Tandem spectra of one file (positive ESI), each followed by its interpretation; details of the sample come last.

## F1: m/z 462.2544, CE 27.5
85.0290 : 9 [C4H5O2+]
89.0603 : 71 [C4H9O2+]
97.0290 : 6 [C5H5O2+]
133.0860 : 34 [C6H13O3+]
138.0549 : 9
147.0438 : 7 [C9H7O2+]
177.1121 : 15 [C8H17O4+]
283.1750 : 100 [C12H27O7+]
300.0866 : 15
301.0700 : 30
Which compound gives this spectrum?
Likely formula C18H36O12 ([M+NH4]+, ion C18H40NO12+). Likely class: Organooxygen compounds. Confidence 0.94.
Structure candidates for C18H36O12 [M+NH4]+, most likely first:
- OCCOCCOCCOCCOCCOCCOC1OC(CO)C(O)C(O)C1O (in silico): 0.20
- something else: 0.80

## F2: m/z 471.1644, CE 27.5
211.0235 : 6 [C9H7O6+]
247.0600 : 7 [C13H11O5+]
327.0500 : 8 [C17H11O7+]
377.1016 : 5 [C22H17O6+]
381.0963 : 14 [C21H17O7+]
393.1343 : 7 [C23H21O6+]
395.1119 : 5 [C22H19O7+]
399.1064 : 7 [C21H19O8+]
453.1539 : 100 [C25H25O8+]
471.1646 : 5 [precursor]
Annotation?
The ion is C25H27O9+. Confidence 1.00.

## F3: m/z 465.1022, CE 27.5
69.0342 : 4 [C4H5O+]
85.0290 : 11 [C4H5O2+]
97.0288 : 5 [C5H5O2+]
153.0182 : 4 [C7H5O4+]
229.0493 : 4 [C13H9O4+]
303.0497 : 100 [C15H11O7+]
Which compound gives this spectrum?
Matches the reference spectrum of Hyperoside. Formula C21H20O12, ion [M+H]+, structure O=c1c(OC2OC(CO)C(O)C(O)C2O)c(-c2ccc(O)c(O)c2)oc2cc(O)cc(O)c12. The spectrum does not separate it from Isoquercitroside (O=c1c(OC2OC(C(O)CO)C(O)C2O)c(-c2ccc(O)c(O)c2)oc2cc(O)cc(O)c12).

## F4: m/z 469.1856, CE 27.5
310.0463 : 7
325.0706 : 17 [C18H13O6+]
346.0833 : 8
361.1070 : 22
364.0942 : 11 [C21H16O6+•]
379.1176 : 43 [C22H19O6+]
397.1276 : 9 [C22H21O7+]
433.1645 : 10 [C26H25O6+]
451.1753 : 100 [C26H27O7+]
469.1875 : 20 [precursor]
Best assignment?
The ion is C26H29O8+. Confidence 1.00.

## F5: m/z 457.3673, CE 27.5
93.0704 : 25 [C7H9+]
95.0860 : 54 [C7H11+]
107.0859 : 44 [C8H11+]
109.1015 : 26 [C8H13+]
121.1014 : 33 [C9H13+]
163.1481 : 34 [C12H19+]
189.1638 : 29 [C14H21+]
191.1796 : 26 [C14H23+]
203.1795 : 33 [C15H23+]
411.3621 : 100 [C29H47O+]
Which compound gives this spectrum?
Likely formula C30H48O3 ([M+H]+, ion C30H49O3+). Confidence 0.97.
Structure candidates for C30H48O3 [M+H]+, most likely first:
- Oleanolic acid, CC1(C)CCC2(C(=O)O)CCC3(C)C(=CCC4C5(C)CCC(O)C(C)(C)C5CCC43C)C2C1: 0.30
- Ursolic acid, CC1CCC2(C(=O)O)CCC3(C)C(=CCC4C5(C)CCC(O)C(C)(C)C5CCC43C)C2C1C: 0.15
- CC(C)=C1CCC2(C(=O)O)CCC3(C)C(CCC4C5(C)CCC(O)C(C)(C)C5CCC43C)C12: 0.08
- 28-oxoallobetulin, CC1(C)CCC23CCC4(C)C(CCC5C6(C)CCC(O)C(C)(C)C6CCC54C)C2C1OC3=O: 0.04
- Maprounic acid, CC1(C)CCC2(C(=O)O)CC=C3C(C)(CCC4C3(C)CCC3C(C)(C)C(O)CCC43C)C2C1: 0.03
- something else: 0.40

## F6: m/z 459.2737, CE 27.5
55.0551 : 56 [C4H7+]
67.0550 : 45 [C5H7+]
79.0549 : 48 [C6H7+]
81.0705 : 41 [C6H9+]
97.1016 : 43 [C7H13+]
117.0700 : 53 [C9H9+]
131.0855 : 44 [C10H11+]
215.1429 : 90 [C15H19O+]
441.2620 : 68
459.2731 : 100 [precursor]
What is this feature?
The ion is C27H39O6+. Confidence 0.95.

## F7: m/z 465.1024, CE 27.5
123.0444 : 22 [C7H7O2+]
153.0181 : 80 [C7H5O4+]
219.0287 : 46 [C11H7O5+]
315.0498 : 53 [C16H11O7+]
327.0501 : 28 [C17H11O7+]
345.0599 : 52 [C17H13O8+]
369.0598 : 25 [C19H13O8+]
429.0816 : 22 [C21H17O10+]
447.0923 : 87 [C21H19O11+]
465.1023 : 100 [precursor]
Best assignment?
The ion is C21H21O12+. Confidence 1.00.

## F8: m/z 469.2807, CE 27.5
72.0815 : 100 [C4H10N+]
89.1078 : 4 [C4H13N2+]
110.0239 : 42 [C5H4NO2+]
119.0492 : 4
147.0439 : 17 [C9H7O2+]
152.0705 : 38 [C8H10NO2+]
169.0971 : 24 [C8H13N2O2+]
235.1441 : 4
381.1805 : 46 [C22H25N2O4+]
469.2807 : 41 [precursor]
Identity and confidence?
The ion is C26H37N4O4+. Confidence 0.93.

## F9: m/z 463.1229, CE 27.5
298.0470 : 18 [C16H10O6+•]
313.0702 : 100 [C17H13O6+]
328.0575 : 16 [C17H12O7+•]
339.0856 : 16 [C19H15O6+]
343.0810 : 78 [C18H15O7+]
367.0809 : 43 [C20H15O7+]
397.0917 : 30 [C21H17O8+]
409.0915 : 23 [C22H17O8+]
427.1021 : 26 [C22H19O9+]
445.1128 : 22 [C22H21O10+]
Which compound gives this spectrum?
[M+H]+ of Isoscoparin (C22H22O11); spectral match. COc1cc(-c2cc(=O)c3c(O)c(C4OC(CO)C(O)C(O)C4O)c(O)cc3o2)ccc1O.

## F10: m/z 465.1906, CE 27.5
134.0360 : 5
310.0462 : 5
318.0880 : 6
325.0702 : 8 [C18H13O6+]
333.1122 : 9 [C21H17O4+]
346.0834 : 16 [C21H14O5+•]
361.1068 : 43 [C22H17O5+]
364.0941 : 14 [C21H16O6+•]
379.1173 : 100 [C22H19O6+]
465.1909 : 85 [precursor]
What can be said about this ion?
The ion is C27H29O7+. Likely class: Isoflavonoids. Confidence 0.95.

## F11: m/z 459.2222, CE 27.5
69.0342 : 38 [C4H5O+]
85.0290 : 75 [C4H5O2+]
95.0860 : 57 [C7H11+]
109.1014 : 78 [C8H13+]
127.0390 : 58 [C6H7O3+]
135.1167 : 56 [C10H15+]
167.0702 : 94 [C9H11O3+]
193.1587 : 63 [C13H21O+]
211.1691 : 100 [C13H23O2+]
249.1121 : 45 [C14H17O4+]
What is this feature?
Likely formula C22H34O10 ([M+H]+, ion C22H35O10+). Confidence 0.79.

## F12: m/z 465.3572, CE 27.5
55.0551 : 30 [C4H7+]
69.0706 : 46 [C5H9+]
98.9847 : 30
155.0104 : 31
165.0546 : 100 [C9H9O3+]
167.0704 : 93 [C9H11O3+]
311.2581 : 61 [C19H35O3+]
429.3364 : 52 [C28H45O3+]
447.3466 : 46 [C28H47O4+]
465.3570 : 35 [precursor]
What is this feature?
The ion is C28H49O5+. Confidence 0.95.

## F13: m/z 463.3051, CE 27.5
67.0550 : 62 [C5H7+]
79.0549 : 52 [C6H7+]
81.0705 : 66 [C6H9+]
91.0548 : 67 [C7H7+]
105.0702 : 58 [C8H9+]
131.0856 : 49 [C10H11+]
371.2575 : 49 [C24H35O3+]
389.2682 : 49 [C24H37O4+]
445.2942 : 100 [C27H41O5+]
463.3043 : 75 [precursor]
What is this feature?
The ion is C27H43O6+. Confidence 0.93.

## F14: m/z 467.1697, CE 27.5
213.0546 : 20 [C13H9O3+]
325.0702 : 12 [C18H13O6+]
339.0503 : 18 [C18H11O7+]
361.1062 : 12 [C22H17O5+]
364.0942 : 15 [C21H16O6+•]
379.1175 : 58 [C22H19O6+]
393.1333 : 32 [C23H21O6+]
431.1487 : 41 [C26H23O6+]
449.1594 : 71 [C26H25O7+]
467.1709 : 100 [precursor]
What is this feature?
The ion is C26H27O8+. Confidence 0.97.

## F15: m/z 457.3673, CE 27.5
69.0707 : 13 [C5H9+]
81.0705 : 17 [C6H9+]
95.0860 : 32 [C7H11+]
107.0859 : 15 [C8H11+]
109.1016 : 15 [C8H13+]
137.1324 : 14 [C10H17+]
175.1482 : 14 [C13H19+]
411.3622 : 24 [C29H47O+]
439.3571 : 100 [C30H47O2+]
457.3686 : 27 [precursor]
What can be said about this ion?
Likely formula C30H48O3 ([M+H]+, ion C30H49O3+). Confidence 0.95.

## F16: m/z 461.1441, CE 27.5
72.0815 : 6
132.0569 : 5
269.0443 : 3
283.0600 : 6 [C16H11O5+]
284.0676 : 22 [C16H12O5+•]
299.0910 : 100 [C17H15O5+]
What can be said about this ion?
Likely formula C23H24O10 ([M+H]+, ion C23H25O10+). Confidence 0.93.
Structure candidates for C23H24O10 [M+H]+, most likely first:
- 6,4'-Dimethoxyisoflavone-7-glucoside, COc1ccc(-c2coc3cc(OC4OC(CO)C(O)C(O)C4O)c(OC)cc3c2=O)cc1: 0.10
- something else: 0.90

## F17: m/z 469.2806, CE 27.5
72.0814 : 82 [C4H10N+]
110.0238 : 17 [C5H4NO2+]
119.0492 : 17 [C8H7O+]
147.0438 : 100 [C9H7O2+]
152.0703 : 18 [C8H10NO2+]
169.0970 : 10 [C8H13N2O2+]
218.1172 : 25 [C13H16NO2+]
235.1437 : 19 [C13H19N2O2+]
381.1801 : 16 [C22H25N2O4+]
469.2806 : 88 [precursor]
Annotation?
The ion is C26H37N4O4+. Confidence 0.93.

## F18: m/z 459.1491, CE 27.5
81.0706 : 8 [C6H9+]
85.0290 : 9 [C4H5O2+]
105.0702 : 14 [C8H9+]
107.0495 : 12 [C7H7O+]
133.0650 : 9 [C9H9O+]
161.0595 : 9 [C10H9O2+]
163.0752 : 9 [C10H11O2+]
167.0703 : 100 [C9H11O3+]
181.0858 : 8 [C10H13O3+]
193.0860 : 16 [C11H13O3+]
Which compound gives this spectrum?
Tentative composition C20H27O12+. Confidence 0.82.

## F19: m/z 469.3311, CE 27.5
81.0705 : 54 [C6H9+]
95.0860 : 69 [C7H11+]
105.0702 : 57 [C8H9+]
107.0859 : 53 [C8H11+]
119.0857 : 55 [C9H11+]
173.1325 : 72 [C13H17+]
187.1480 : 87 [C14H19+]
191.1793 : 100 [C14H23+]
233.1535 : 93 [C15H21O2+]
469.3315 : 65 [precursor]
Annotation?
The ion is C30H45O4+. Confidence 1.00.

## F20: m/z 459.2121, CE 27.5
70.0659 : 15 [C4H8N+]
72.0815 : 100 [C4H10N+]
110.0240 : 41 [C5H4NO2+]
147.0440 : 12 [C9H7O2+]
152.0706 : 42 [C8H10NO2+]
169.0971 : 40 [C8H13N2O2+]
170.0811 : 15 [C8H12NO3+]
423.1913 : 13 [C24H27N2O5+]
441.2017 : 12 [C24H29N2O6+]
459.2133 : 53 [precursor]
Which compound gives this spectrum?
Likely formula C24H30N2O7 ([M+H]+, ion C24H31N2O7+). Confidence 0.95.

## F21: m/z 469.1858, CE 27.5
213.0543 : 3
346.0828 : 4
361.1070 : 4
364.0934 : 5
379.1174 : 16 [C22H19O6+]
403.1168 : 3
415.1534 : 5 [C26H23O5+]
418.1408 : 8
433.1645 : 100 [C26H25O6+]
451.1761 : 13 [C26H27O7+]
Which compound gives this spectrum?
Tentative composition C26H29O8+. Confidence 0.83.

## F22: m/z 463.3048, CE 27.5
67.0550 : 88 [C5H7+]
79.0548 : 66 [C6H7+]
81.0705 : 100 [C6H9+]
91.0547 : 62 [C7H7+]
93.0704 : 81 [C7H9+]
95.0860 : 45 [C7H11+]
105.0702 : 47 [C8H9+]
131.0856 : 37 [C10H11+]
445.2938 : 60 [C27H41O5+]
463.3054 : 97 [precursor]
What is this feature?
The ion is C27H43O6+. Confidence 0.95.

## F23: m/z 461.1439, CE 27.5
67.0550 : 4
81.0705 : 7 [C6H9+]
93.0703 : 4 [C7H9+]
95.0860 : 6 [C7H11+]
97.0652 : 4 [C6H9O+]
151.0753 : 24 [C9H11O2+]
167.0704 : 8 [C9H11O3+]
284.0677 : 40 [C16H12O5+•]
299.0912 : 100 [C17H15O5+]
300.0945 : 4
What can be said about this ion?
The ion is C23H25O10+. Confidence 0.99.

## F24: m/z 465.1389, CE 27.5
123.0442 : 18 [C7H7O2+]
139.0389 : 11 [C7H7O3+]
147.0439 : 19 [C9H7O2+]
163.0389 : 66 [C9H7O3+]
165.0547 : 11 [C9H9O3+]
193.0494 : 15 [C10H9O4+]
269.0442 : 12 [C15H9O5+]
285.0755 : 100 [C16H13O5+]
303.0860 : 89 [C16H15O6+]
465.1384 : 15 [precursor]
Best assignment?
The ion is C22H25O11+. Confidence 1.00.

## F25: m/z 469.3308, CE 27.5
95.0860 : 58 [C7H11+]
105.0702 : 46 [C8H9+]
107.0858 : 39 [C8H11+]
119.0857 : 43 [C9H11+]
173.1324 : 80 [C13H17+]
187.1480 : 84 [C14H19+]
191.1793 : 100 [C14H23+]
219.1378 : 54 [C14H19O2+]
233.1533 : 89 [C15H21O2+]
469.3311 : 61 [precursor]
Which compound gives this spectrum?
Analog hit: 3-O-acetyl-11-hydroxy-beta-boswellic acid | CC(=O)OC1CCC2(C)C(CCC3(C)C2C(O)C=C2C4C(C)C(C)CCC4(C)CCC23C)C1(C)C(=O)O | [M+H-H2O]+ | delta -28.0313 | -C2H4. That gives C30H45O4+. The formula is firmer than the structure.

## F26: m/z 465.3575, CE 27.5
55.0551 : 21 [C4H7+]
69.0707 : 40 [C5H9+]
81.0705 : 27 [C6H9+]
83.0498 : 24 [C5H7O+]
83.0862 : 19 [C6H11+]
95.0860 : 28 [C7H11+]
109.1013 : 18 [C8H13+]
429.3362 : 29 [C28H45O3+]
447.3473 : 76 [C28H47O4+]
465.3579 : 100 [precursor]
Annotation?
The ion is C28H49O5+. Confidence 0.93.

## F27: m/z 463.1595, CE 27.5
69.0342 : 8 [C4H5O+]
85.0290 : 15 [C4H5O2+]
123.0442 : 25 [C7H7O2+]
137.0597 : 7 [C8H9O2+]
149.0598 : 7 [C9H9O2+]
151.0753 : 8 [C9H11O2+]
163.0753 : 7 [C10H11O2+]
165.0546 : 83 [C9H9O3+]
179.0702 : 11 [C10H11O3+]
301.1066 : 100 [C17H17O5+]
Which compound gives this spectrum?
The ion is C23H27O10+. Confidence 0.99.

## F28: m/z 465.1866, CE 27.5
72.0815 : 9 [C4H10N+]
147.0441 : 8 [C9H7O2+]
299.1391 : 12 [C17H19N2O3+]
315.1336 : 22 [C17H19N2O4+]
316.1418 : 14 [C17H20N2O4+•]
375.1542 : 8 [C19H23N2O6+]
399.1544 : 8 [C21H23N2O6+]
429.1655 : 23 [C22H25N2O7+]
447.1759 : 50 [C22H27N2O8+]
465.1868 : 100 [precursor]
Identity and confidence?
Tentative composition C22H29N2O9+. Confidence 0.81.

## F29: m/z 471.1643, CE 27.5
81.0705 : 7 [C6H9+]
95.0860 : 7 [C7H11+]
107.0859 : 7 [C8H11+]
325.0343 : 7 [C17H9O7+]
327.0499 : 20 [C17H11O7+]
381.0963 : 18 [C21H17O7+]
393.1344 : 7 [C23H21O6+]
399.1069 : 7 [C21H19O8+]
407.1489 : 6 [C24H23O6+]
453.1541 : 100 [C25H25O8+]
What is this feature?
The ion is C25H27O9+. Confidence 1.00.

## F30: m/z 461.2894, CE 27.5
67.0550 : 65 [C5H7+]
79.0549 : 60 [C6H7+]
81.0705 : 62 [C6H9+]
91.0548 : 70 [C7H7+]
105.0703 : 58 [C8H9+]
129.0700 : 59 [C10H9+]
131.0856 : 65 [C10H11+]
351.2315 : 57 [C24H31O2+]
443.2785 : 100 [C27H39O5+]
461.2890 : 90 [precursor]
Annotation?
The ion is best explained as C27H41O6+.

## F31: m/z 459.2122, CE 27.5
72.0815 : 100 [C4H10N+]
110.0239 : 39 [C5H4NO2+]
147.0439 : 15 [C9H7O2+]
152.0705 : 40 [C8H10NO2+]
169.0971 : 40 [C8H13N2O2+]
170.0811 : 16 [C8H12NO3+]
256.1545 : 16 [C13H22NO4+]
423.1912 : 13 [C24H27N2O5+]
441.2023 : 11 [C24H29N2O6+]
459.2124 : 52 [precursor]
Which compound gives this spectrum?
Likely formula C24H30N2O7 ([M+H]+, ion C24H31N2O7+). Confidence 0.95.

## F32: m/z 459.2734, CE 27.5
55.0551 : 41 [C4H7+]
67.0549 : 40 [C5H7+]
79.0548 : 36 [C6H7+]
81.0705 : 35 [C6H9+]
97.1016 : 38 [C7H13+]
117.0701 : 42 [C9H9+]
215.1429 : 65 [C15H19O+]
367.2263 : 32 [C24H31O3+]
441.2630 : 64 [C27H37O5+]
459.2729 : 100 [precursor]
Annotation?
The ion is C27H39O6+. Confidence 0.95.

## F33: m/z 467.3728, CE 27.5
69.0706 : 63 [C5H9+]
81.0705 : 47 [C6H9+]
83.0861 : 50 [C6H11+]
95.0860 : 56 [C7H11+]
109.1015 : 38 [C8H13+]
121.0650 : 41 [C8H9O+]
137.0599 : 44 [C8H9O2+]
155.0702 : 100 [C8H11O3+]
313.2734 : 39 [C19H37O3+]
467.3730 : 87 [precursor]
Which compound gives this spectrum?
The ion is C28H51O5+. Confidence 0.98.

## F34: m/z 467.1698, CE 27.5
75.0438 : 9 [C3H7O2+]
322.0470 : 11 [C18H10O6+•]
325.0705 : 14 [C18H13O6+]
337.0705 : 16 [C19H13O6+]
363.0852 : 7 [C21H15O6+]
391.1175 : 14 [C23H19O6+]
393.1331 : 100 [C23H21O6+]
409.1279 : 34 [C23H21O7+]
449.1596 : 6 [C26H25O7+]
467.1707 : 27 [precursor]
What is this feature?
The ion is C26H27O8+. Confidence 0.98.

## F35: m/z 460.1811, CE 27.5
69.0342 : 26 [C4H5O+]
81.0341 : 27 [C5H5O+]
85.0290 : 68 [C4H5O2+]
87.0082 : 26 [C3H3O3+]
97.0288 : 28 [C5H5O2+]
109.0287 : 27 [C6H5O2+]
127.0390 : 54 [C6H7O3+]
145.0495 : 26 [C6H9O4+]
154.0624 : 27 [C8H10O3+•]
195.1015 : 100 [C11H15O3+]
Annotation?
Likely formula C20H26O11 ([M+NH4]+, ion C20H30NO11+). Confidence 1.00.
Structure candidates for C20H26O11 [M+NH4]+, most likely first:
- C=CCc1cc(OC)c(OC2OC(COC(=O)CC(=O)O)C(O)C(O)C2O)c(OC)c1 (in silico): 0.11
- something else: 0.89

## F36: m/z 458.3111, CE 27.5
67.0550 : 39 [C5H7+]
69.0342 : 31 [C4H5O+]
81.0706 : 49 [C6H9+]
85.0290 : 100 [C4H5O2+]
93.0702 : 26 [C7H9+]
95.0861 : 48 [C7H11+]
97.0289 : 27 [C5H5O2+]
109.1015 : 31 [C8H13+]
127.0390 : 27 [C6H7O3+]
145.0494 : 26 [C6H9O4+]
What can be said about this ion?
The ion is C24H44NO7+. Confidence 1.00.

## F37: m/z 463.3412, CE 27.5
55.0550 : 12 [C4H7+]
57.0706 : 15 [C4H9+]
69.0706 : 16 [C5H9+]
71.0862 : 13 [C5H11+]
125.0234 : 17 [C6H5O3+]
135.0438 : 13 [C8H7O2+]
151.0389 : 19 [C8H7O3+]
179.0340 : 14 [C9H7O4+]
197.0444 : 100 [C9H9O5+]
463.3397 : 36 [precursor]
What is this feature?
Tentative composition C28H47O5+. Confidence 0.85.

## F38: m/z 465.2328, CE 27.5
69.0343 : 28 [C4H5O+]
73.0292 : 100 [C3H5O2+]
85.0291 : 41 [C4H5O2+]
95.0860 : 69 [C7H11+]
97.0288 : 32 [C5H5O2+]
113.0964 : 83 [C7H13O+]
115.0391 : 25 [C5H7O3+]
133.0497 : 23 [C5H9O4+]
153.1274 : 71 [C10H17O+]
171.1380 : 42 [C10H19O2+]
Annotation?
The ion is C21H37O11+. Confidence 1.00.

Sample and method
Organism listed for the study: Ormosia hosiei
Acquired on: Q Exactive
Dataset: Reference metabolome of Ormosia hosiei, several tissues, redundant spectra removed
